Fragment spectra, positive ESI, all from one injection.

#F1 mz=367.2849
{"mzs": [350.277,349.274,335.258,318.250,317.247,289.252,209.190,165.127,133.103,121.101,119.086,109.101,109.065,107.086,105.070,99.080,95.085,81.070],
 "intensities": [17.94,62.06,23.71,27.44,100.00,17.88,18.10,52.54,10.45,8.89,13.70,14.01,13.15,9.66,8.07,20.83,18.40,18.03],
 "annotation": ["","C22H37O3+ loss of H2O","C21H35O3+ loss of CH4O","","C21H33O2+ loss of CH6O2","C20H33O+ loss of C2H6O3","C14H25O+","C11H17O+","","C9H13+","C9H11+","C8H13+","C7H9O+","C8H11+","C8H9+","C6H11O+","C7H11+","C6H9+"]}
Ion formula C22H39O4+; adduct and structure open. Elutes at 5.6 min.

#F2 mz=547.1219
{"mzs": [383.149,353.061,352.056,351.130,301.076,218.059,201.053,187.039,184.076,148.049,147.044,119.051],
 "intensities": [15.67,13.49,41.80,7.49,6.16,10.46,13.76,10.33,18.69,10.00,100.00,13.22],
 "annotation": ["","","","","","C12H10O4+•","C10H10NaO3+","C11H7O3+","","","C9H7O2+",""]}
Likely formula C27H24O11 ([M+Na]+, ion C27H24NaO11+). Elutes at 4.0 min.

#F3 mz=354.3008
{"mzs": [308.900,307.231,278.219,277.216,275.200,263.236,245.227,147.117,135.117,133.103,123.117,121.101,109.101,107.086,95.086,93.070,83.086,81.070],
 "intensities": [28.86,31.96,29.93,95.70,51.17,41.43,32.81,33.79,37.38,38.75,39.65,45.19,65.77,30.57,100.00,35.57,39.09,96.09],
 "annotation": ["","","","C18H29O2+ loss of C3H11NO","","C18H31O+ loss of C3H9NO2","C18H29+","C11H15+","C10H15+","","C9H15+","C9H13+","C8H13+","C8H11+","C7H11+","C7H9+","C6H11+","C6H9+"]}
Ion formula C21H40NO3+; adduct and structure open. Elutes at 5.6 min.

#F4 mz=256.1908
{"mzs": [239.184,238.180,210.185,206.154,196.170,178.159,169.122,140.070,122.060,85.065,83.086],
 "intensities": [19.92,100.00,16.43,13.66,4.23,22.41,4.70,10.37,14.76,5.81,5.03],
 "annotation": ["","C14H24NO2+ loss of H2O","C13H24NO+ loss of CH2O2","C13H20NO+ loss of CH6O2","C12H22NO+ loss of C2H4O2","C12H20N+ loss of C2H6O3","C10H17O2+ loss of C4H9NO","C7H10NO2+","C7H8NO+","C5H9O+","C6H11+"]}
Likely formula C14H25NO3 ([M+H]+, ion C14H26NO3+). Elutes at 3.8 min.

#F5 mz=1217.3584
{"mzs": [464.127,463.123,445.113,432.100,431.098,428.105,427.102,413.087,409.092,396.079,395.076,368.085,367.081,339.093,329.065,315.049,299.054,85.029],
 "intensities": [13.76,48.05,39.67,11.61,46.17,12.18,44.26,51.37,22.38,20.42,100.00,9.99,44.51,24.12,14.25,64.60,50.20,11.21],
 "annotation": ["","C22H23O11+","C22H21O10+","","C21H19O10+","","C22H19O9+","C21H17O9+","C22H17O8+","","C21H15O8+","","C20H15O7+","C12H19O11+","C17H13O7+","C16H11O7+","C16H11O6+","C4H5O2+"]}
Ion formula C56H65O30+; adduct and structure open. Elutes at 3.0 min.

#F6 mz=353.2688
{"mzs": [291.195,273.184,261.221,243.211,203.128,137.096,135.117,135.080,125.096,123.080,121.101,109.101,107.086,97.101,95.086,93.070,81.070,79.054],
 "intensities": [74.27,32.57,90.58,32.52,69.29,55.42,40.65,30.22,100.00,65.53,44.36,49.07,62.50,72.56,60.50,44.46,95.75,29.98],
 "annotation": ["","","C18H29O+ loss of C3H8O3","C18H27+","","C9H13O+","C10H15+","C9H11O+","C8H13O+","C8H11O+","C9H13+","C8H13+","C8H11+","C7H13+","C7H11+","C7H9+","C6H9+","C6H7+"]}
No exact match. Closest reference: FA 18:2;O ([M+H]+ 297.2424), shifted by +56.0262 (+C3H4O). That gives C21H36O4 ([M+H]+). Treat the relationship as a lead only. Elutes at 5.0 min.

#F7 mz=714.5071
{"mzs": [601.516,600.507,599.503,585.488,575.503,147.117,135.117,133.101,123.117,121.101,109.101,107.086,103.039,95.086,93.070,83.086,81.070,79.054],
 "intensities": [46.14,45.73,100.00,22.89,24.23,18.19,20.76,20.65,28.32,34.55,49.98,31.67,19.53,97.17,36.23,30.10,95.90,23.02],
 "annotation": ["","","","C38H65O4+","C37H67O4+","C11H15+","C10H15+","C10H13+","C9H15+","C9H13+","C8H13+","C8H11+","C4H7O3+","C7H11+","C7H9+","C6H11+","C6H9+","C6H7+"]}
Ion formula C39H73NO8P+; adduct and structure open. Likely class: Glycerophospholipids. Elutes at 5.8 min.

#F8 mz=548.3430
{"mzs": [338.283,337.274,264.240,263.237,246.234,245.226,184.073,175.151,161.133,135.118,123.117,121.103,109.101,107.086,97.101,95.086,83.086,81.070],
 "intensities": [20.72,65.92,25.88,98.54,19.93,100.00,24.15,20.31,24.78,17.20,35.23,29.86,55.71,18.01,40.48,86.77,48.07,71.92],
 "annotation": ["C24H36N+","C21H37O3+","","C18H31O+","C18H30+•","C18H29+","C9H12O4+•","","C12H17+","","C9H15+","","C8H13+","C8H11+","C7H13+","C7H11+","C6H11+","C6H9+"]}
Ion formula C27H50NO10+; adduct and structure open. Likely class: Fatty Acyls. Elutes at 5.2 min.

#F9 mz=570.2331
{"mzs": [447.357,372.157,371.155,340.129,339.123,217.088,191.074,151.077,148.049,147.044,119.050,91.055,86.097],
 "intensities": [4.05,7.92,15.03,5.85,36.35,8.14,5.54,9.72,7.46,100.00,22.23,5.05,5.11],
 "annotation": ["","","C17H25NO8+•","","C20H19O5+","","","","","C9H7O2+","","C7H7+",""]}
Likely formula C30H32O10 ([M+NH4]+, ion C30H36NO10+). Elutes at 3.7 min.

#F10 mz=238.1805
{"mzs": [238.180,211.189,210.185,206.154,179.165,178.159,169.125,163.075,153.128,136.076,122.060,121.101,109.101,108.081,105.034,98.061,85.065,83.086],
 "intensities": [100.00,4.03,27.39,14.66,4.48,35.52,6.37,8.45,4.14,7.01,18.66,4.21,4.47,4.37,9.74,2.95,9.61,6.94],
 "annotation": ["precursor","","C13H24NO+ loss of CO","C13H20NO+ loss of CH4O","","C12H20N+ loss of C2H4O2","","","C10H17O+ loss of C4H7NO","C8H10NO+","C7H8NO+","C9H13+","C8H13+","C7H10N+","C7H5O+","C5H8NO+","C5H9O+","C6H11+"]}
Ion formula probably C14H24NO2+. Elutes at 3.8 min.

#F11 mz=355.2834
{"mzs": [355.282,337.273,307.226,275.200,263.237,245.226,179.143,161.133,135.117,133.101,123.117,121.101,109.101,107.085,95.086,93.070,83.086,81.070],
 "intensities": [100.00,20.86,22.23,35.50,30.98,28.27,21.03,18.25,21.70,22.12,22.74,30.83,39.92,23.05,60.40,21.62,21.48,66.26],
 "annotation": ["precursor","C21H37O3+ loss of H2O","C19H31O3+ loss of C2H8O","C18H27O2+ loss of C3H12O2","C18H31O+ loss of C3H8O3","C18H29+","C12H19O+","C12H17+","C10H15+","C10H13+","C9H15+","C9H13+","C8H13+","C8H11+","C7H11+","C7H9+","C6H11+","C6H9+"]}
Ion formula C21H39O4+; adduct and structure open. Elutes at 5.5 min.

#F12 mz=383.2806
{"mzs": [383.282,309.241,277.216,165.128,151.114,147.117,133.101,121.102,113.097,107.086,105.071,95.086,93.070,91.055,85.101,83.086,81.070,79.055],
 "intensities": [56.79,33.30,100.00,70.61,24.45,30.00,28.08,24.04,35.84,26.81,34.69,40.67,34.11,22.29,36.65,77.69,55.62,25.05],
 "annotation": ["precursor","C19H33O3+ loss of C3H6O2","C18H29O2+","C11H17O+","","C11H15+","C10H13+","","","C8H11+","","C7H11+","C7H9+","C7H7+","C6H13+","C6H11+","C6H9+","C6H7+"]}
Ion formula C22H39O5+; adduct and structure open. Elutes at 4.5 min.

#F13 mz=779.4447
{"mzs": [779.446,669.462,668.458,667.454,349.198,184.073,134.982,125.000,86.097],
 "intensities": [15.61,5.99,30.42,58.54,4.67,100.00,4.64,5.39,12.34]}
Unassigned. Elutes at 5.8 min.

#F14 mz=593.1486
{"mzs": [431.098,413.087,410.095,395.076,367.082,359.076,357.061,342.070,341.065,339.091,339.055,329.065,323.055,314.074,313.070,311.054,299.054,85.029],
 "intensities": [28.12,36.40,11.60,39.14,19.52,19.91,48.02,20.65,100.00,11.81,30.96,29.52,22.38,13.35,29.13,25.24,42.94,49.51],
 "annotation": ["C21H19O10+","C21H17O9+","","C21H15O8+","C20H15O7+","C18H15O8+","C18H13O8+","","C18H13O7+","C12H19O11+","C11H15O12+","C17H13O7+","C18H11O6+","","C17H13O6+","C17H11O6+","C16H11O6+","C4H5O2+"]}
Likely formula C27H28O15 ([M+H]+, ion C27H29O15+). Likely class: Flavonoids. Elutes at 3.0 min.

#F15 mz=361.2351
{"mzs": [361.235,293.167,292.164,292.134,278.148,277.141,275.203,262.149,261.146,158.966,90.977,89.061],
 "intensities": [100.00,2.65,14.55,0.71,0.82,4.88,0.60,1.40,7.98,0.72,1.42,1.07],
 "annotation": ["precursor","","","","","C14H22NaO4+ loss of C6H12","","","C14H22NaO3+","","",""]}
Likely formula C20H34O4 ([M+Na]+, ion C20H34NaO4+). Elutes at 5.4 min.

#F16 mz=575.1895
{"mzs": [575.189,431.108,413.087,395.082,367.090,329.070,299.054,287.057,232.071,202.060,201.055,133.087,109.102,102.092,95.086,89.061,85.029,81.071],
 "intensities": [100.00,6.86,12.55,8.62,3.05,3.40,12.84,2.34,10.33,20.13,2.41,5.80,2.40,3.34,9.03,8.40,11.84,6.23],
 "annotation": ["precursor","","C21H17O9+","","","","","","C11H13NaO4+•","C10H11NaO3+•","C12H9O3+","","C8H13+","","C7H11+","C4H9O2+","C4H5O2+","C6H9+"]}
Likely formula C30H32O10 ([M+Na]+, ion C30H32NaO10+). This ion alone may not settle the call. Elutes at 3.7 min.

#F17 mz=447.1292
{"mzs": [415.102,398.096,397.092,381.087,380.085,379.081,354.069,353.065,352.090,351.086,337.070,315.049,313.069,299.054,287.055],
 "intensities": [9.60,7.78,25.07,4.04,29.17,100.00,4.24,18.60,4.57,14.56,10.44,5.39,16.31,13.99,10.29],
 "annotation": ["C21H19O9+ loss of CH4O","","C21H17O8+ loss of CH6O2","","","C21H15O7+ loss of CH8O3","","C19H13O7+ loss of C3H10O3","","C20H15O6+ loss of C2H8O4","C19H13O6+","C16H11O7+","C17H13O6+","C16H11O6+","C15H11O6+"]}
Likely formula C22H22O10 ([M+H]+, ion C22H23O10+). Elutes at 3.5 min.

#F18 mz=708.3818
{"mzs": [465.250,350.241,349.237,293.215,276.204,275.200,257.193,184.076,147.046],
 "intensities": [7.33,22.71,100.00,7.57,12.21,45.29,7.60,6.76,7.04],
 "annotation": ["","","C21H33O4+","","","C18H27O2+","","C12H10NO+",""]}
Likely formula C33H54O15 ([M+NH4]+, ion C33H58NO15+). Elutes at 3.8 min.
Possible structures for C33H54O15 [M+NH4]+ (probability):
  CCC=CCC1C(=O)C=CC1CCCCCCCC(=O)OC(CO)COC1OC(COC2OC(CO)C(O)C(O)C2O)C(O)C(O)C1O, p=0.11
  CCC=CCC1C(=O)C=CC1CCCCCCCC(=O)OCC(O)COC1OC(COC2OC(CO)C(O)C(O)C2O)C(O)C(O)C1O (in silico), p=0.04
  not listed, p=0.85

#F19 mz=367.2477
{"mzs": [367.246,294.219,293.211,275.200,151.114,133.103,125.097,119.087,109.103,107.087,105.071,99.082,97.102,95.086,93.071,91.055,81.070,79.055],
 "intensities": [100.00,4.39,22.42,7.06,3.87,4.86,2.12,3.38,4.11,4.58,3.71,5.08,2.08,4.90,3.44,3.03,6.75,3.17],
 "annotation": ["precursor","C18H30O3+•","C18H29O3+ loss of C3H6O2","C18H27O2+ loss of C3H8O3","","","","","","","","","C7H13+","C7H11+","C7H9+","C7H7+","C6H9+","C6H7+"]}
Ion formula C21H35O5+; adduct and structure open. Elutes at 4.4 min.

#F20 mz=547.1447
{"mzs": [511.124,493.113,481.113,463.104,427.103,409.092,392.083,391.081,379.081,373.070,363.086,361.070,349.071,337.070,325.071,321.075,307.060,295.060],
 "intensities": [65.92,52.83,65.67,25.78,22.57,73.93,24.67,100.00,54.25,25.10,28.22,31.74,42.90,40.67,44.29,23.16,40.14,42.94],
 "annotation": ["C26H23O11+ loss of 2 H2O","C26H21O10+ loss of 3 H2O","C25H21O10+ loss of CH6O3","C25H19O9+ loss of CH8O4","C22H19O9+","C22H17O8+","","","C21H15O7+","","C21H15O6+","","C20H13O6+","C19H13O6+","C18H13O6+","","C18H11O5+","C17H11O5+"]}
Level 3: related to the [M+H]+ ion of Isoschaftoside, O=c1cc(-c2ccc(O)cc2)oc2c(C3OC(CO)C(O)C(O)C3O)c(O)c(C3OCC(O)C(O)C3O)c(O)c12, with -H2O (-18.0106 Da). Ion formula C26H27O13+. The link is tentative. Elutes at 2.9 min.

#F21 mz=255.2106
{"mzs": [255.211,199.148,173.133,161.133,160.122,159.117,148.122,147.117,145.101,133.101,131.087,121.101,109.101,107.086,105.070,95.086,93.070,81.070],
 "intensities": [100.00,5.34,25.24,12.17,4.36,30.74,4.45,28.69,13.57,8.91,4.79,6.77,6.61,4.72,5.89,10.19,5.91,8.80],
 "annotation": ["precursor","C15H19+ loss of C4H8","C13H17+ loss of C6H10","C12H17+ loss of C7H10","","C12H15+ loss of C7H12","","C11H15+","C11H13+","C10H13+","","C9H13+","C8H13+","C8H11+","C8H9+","C7H11+","C7H9+","C6H9+"]}
Ion formula C19H27+; adduct and structure open. Likely class: Steroids and steroid derivatives. Elutes at 5.8 min.
Possible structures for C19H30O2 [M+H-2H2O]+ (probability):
  CC12C=CCC1C1C(O)CC3CC(O)CCC3(C)C1CC2, p=0.10
  not listed, p=0.90

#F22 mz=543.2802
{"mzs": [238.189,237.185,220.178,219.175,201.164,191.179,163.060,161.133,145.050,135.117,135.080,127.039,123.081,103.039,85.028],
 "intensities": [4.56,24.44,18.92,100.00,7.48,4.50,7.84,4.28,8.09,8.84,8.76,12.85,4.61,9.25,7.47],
 "annotation": ["","C15H25O2+","","C15H23O+","C15H21+","C14H23+","C6H11O5+","C12H17+","C6H9O4+","C10H15+","C9H11O+","C6H7O3+","C8H11O+","C4H7O3+","C4H5O2+"]}
Ion formula C27H43O11+; adduct and structure open. Elutes at 3.1 min.

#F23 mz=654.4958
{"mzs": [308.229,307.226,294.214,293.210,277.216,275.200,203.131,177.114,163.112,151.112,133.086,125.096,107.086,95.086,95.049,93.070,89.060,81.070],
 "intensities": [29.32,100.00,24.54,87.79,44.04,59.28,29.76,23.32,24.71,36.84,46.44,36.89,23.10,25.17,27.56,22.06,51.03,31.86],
 "annotation": ["","C19H31O3+","","C18H29O3+","C18H29O2+","C18H27O2+","C13H17NO+•","","C11H15O+","C10H15O+","","C8H13O+","C8H11+","C7H11+","C6H7O+","C7H9+","","C6H9+"]}
Ion formula C37H68NO8+; adduct and structure open. Elutes at 5.7 min.

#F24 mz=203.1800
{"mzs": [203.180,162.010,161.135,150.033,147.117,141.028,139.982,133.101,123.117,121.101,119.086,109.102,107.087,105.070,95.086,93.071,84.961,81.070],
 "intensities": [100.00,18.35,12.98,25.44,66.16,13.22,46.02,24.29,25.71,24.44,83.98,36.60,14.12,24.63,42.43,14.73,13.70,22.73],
 "annotation": ["precursor","","","","C11H15+ loss of C4H8","","","C10H13+ loss of C5H10","C9H15+ loss of C6H8","C9H13+ loss of C6H10","C9H11+ loss of C6H12","","","C8H9+ loss of C7H14","C7H11+","C7H9+","","C6H9+"]}
Ion formula C15H23+; adduct and structure open. Elutes at 3.2 min.

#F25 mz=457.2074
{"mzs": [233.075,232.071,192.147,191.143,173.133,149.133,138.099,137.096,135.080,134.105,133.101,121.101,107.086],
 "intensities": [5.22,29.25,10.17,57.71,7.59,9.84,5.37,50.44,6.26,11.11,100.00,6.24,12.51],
 "annotation": ["","","","C13H19O+","C13H17+","C11H17+","","C9H13O+","C9H11O+","","C10H13+","C9H13+","C8H11+"]}
Ion formula C22H33O10+; adduct and structure open. Likely class: Fatty Acyls. Elutes at 3.0 min.

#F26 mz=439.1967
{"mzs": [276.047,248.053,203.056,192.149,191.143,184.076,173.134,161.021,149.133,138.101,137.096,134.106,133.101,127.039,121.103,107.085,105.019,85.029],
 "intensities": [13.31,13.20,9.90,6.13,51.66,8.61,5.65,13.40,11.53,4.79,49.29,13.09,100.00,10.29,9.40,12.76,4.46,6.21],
 "annotation": ["C10H12O9+•","C9H12O8+•","C8H11O6+","","C13H19O+","","","","C11H17+","","C9H13O+","","C10H13+","C6H7O3+","","C8H11+","C3H5O4+","C4H5O2+"]}
Ion formula C22H31O9+; adduct and structure open. Elutes at 3.0 min.

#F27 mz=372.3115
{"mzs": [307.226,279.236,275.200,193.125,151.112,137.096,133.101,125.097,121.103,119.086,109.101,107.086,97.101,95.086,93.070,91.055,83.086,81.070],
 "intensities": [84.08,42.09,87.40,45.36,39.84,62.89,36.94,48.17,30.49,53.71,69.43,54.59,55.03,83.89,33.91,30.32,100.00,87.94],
 "annotation": ["","","","","C10H15O+","C9H13O+","C10H13+","C8H13O+","","C9H11+","C8H13+","C8H11+","C7H13+","C7H11+","C7H9+","C7H7+","C6H11+","C6H9+"]}
Ion formula C21H42NO4+; adduct and structure open. Elutes at 5.3 min.

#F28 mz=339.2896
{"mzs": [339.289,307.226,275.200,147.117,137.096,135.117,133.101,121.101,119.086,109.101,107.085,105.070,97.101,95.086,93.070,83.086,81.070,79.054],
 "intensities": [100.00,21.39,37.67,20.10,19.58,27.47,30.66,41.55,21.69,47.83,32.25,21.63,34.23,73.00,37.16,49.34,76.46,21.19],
 "annotation": ["precursor","","","C11H15+","C9H13O+","C10H15+","C10H13+","C9H13+","C9H11+","C8H13+","C8H11+","C8H9+","C7H13+","C7H11+","C7H9+","C6H11+","C6H9+","C6H7+"]}
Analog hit: Chaulmoogric Acid | O=C(O)CCCCCCCCCCCCC1C=CCC1 | [M+H]+ | delta +58.0419 | +C3H6O. Formula C21H38O3, [M+H]+. The link is tentative. Elutes at 5.5 min.

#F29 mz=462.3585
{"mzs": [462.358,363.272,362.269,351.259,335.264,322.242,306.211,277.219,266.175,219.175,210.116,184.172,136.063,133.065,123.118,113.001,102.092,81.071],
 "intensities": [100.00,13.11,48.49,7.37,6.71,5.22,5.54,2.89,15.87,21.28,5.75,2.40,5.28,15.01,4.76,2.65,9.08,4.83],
 "annotation": ["precursor","","C22H36NO3+","","","","","","C15H24NO3+","C15H23O+","","","","C9H9O+","","","C5H12NO+","C6H9+"]}
Likely formula C28H47NO4 ([M+H]+, ion C28H48NO4+). Elutes at 4.5 min.
Possible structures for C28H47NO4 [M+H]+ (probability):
  CC(C)(C)c1cc(CCC(=O)OCCN2C(C)(C)CC(O)CC2(C)C)cc(C(C)(C)C)c1O (in silico), p=0.18
  CC(C)(C)c1cc(CCC(=O)OC2CC(C)(C)N(CCO)C(C)(C)C2)cc(C(C)(C)C)c1O, p=0.06
  CCCCc1cc(CCC(=O)OCCN2C(C)(C)CC(O)CC2(C)C)cc(CCCC)c1O, p=0.05
  not listed, p=0.71

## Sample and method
Source: Zea mays with Bacillus subtilis
Acquired on: Q-Exactive
Preparation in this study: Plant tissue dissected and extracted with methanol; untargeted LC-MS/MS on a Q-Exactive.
Material: corn plant tissue
Treatment: Bacillus subtilis inoculation
Extract: methanol
Title: Corn-Bacillus Interaction V
